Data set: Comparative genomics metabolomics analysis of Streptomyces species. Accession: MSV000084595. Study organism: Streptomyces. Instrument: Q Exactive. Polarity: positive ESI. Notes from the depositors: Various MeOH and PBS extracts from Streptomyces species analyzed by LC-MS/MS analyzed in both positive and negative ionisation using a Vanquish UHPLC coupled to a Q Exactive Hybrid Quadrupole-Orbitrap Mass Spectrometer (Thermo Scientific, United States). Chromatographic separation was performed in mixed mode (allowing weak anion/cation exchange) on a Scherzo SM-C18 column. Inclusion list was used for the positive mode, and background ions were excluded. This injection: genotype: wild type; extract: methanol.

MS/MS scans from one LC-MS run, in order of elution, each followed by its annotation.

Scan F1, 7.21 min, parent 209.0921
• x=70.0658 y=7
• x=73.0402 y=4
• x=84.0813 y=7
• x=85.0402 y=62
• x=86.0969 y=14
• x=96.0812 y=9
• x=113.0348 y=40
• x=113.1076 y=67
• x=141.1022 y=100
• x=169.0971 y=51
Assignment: Tentative composition C10H13N2O3+. (p = 0.65).
Peak formulas, by exact mass: m/z 70.0658 C4H8N+ | m/z 84.0813 C5H10N+ | m/z 85.0402 C3H5N2O+ | m/z 96.0812 C6H10N+ | m/z 113.0348 C4H5N2O2+

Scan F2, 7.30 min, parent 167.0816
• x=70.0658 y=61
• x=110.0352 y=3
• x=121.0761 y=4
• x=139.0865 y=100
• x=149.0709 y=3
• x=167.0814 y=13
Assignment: Ion formula C8H11N2O2+; adduct and structure open. (p = 0.99).
Peak formulas, by exact mass: m/z 70.0658 C4H8N+ | m/z 139.0865 C7H11N2O+ | m/z 167.0814 C8H11N2O2+ (precursor)
Ranked candidates for C8H10N2O2 [M+H]+: 0.29 C=C1NC(=O)C2CCCN2C1=O | 0.71 other

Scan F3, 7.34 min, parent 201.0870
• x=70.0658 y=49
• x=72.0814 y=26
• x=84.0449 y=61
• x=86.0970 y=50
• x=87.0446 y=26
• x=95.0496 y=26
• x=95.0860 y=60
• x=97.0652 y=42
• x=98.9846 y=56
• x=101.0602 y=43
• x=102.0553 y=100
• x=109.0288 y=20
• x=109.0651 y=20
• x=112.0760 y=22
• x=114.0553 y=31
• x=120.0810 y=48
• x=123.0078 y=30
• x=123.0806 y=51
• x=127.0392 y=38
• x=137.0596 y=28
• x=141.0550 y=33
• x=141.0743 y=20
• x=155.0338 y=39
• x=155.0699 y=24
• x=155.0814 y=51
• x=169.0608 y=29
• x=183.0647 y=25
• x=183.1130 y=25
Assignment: Likely formula C8H12N2O4 ([M+H]+, ion C8H13N2O4+). Likely class: Carboxylic acids and derivatives. (p = 0.82).
Peak formulas, by exact mass: m/z 70.0658 C4H8N+ | m/z 72.0814 C4H10N+ | m/z 84.0449 C4H6NO+ | m/z 86.0970 C5H12N+ | m/z 87.0446 C4H7O2+ | m/z 95.0496 C6H7O+ | m/z 95.0860 C7H11+ | m/z 97.0652 C6H9O+ | m/z 101.0602 C5H9O2+ | m/z 102.0553 C4H8NO2+ | m/z 109.0288 C6H5O2+ | m/z 109.0651 C7H9O+ | m/z 112.0760 C6H10NO+ | m/z 114.0553 C5H8NO2+ | m/z 127.0392 C6H7O3+ | m/z 141.0550 C7H9O3+ | m/z 155.0338 C7H7O4+ | m/z 155.0814 C7H11N2O2+ | m/z 169.0608 C7H9N2O3+
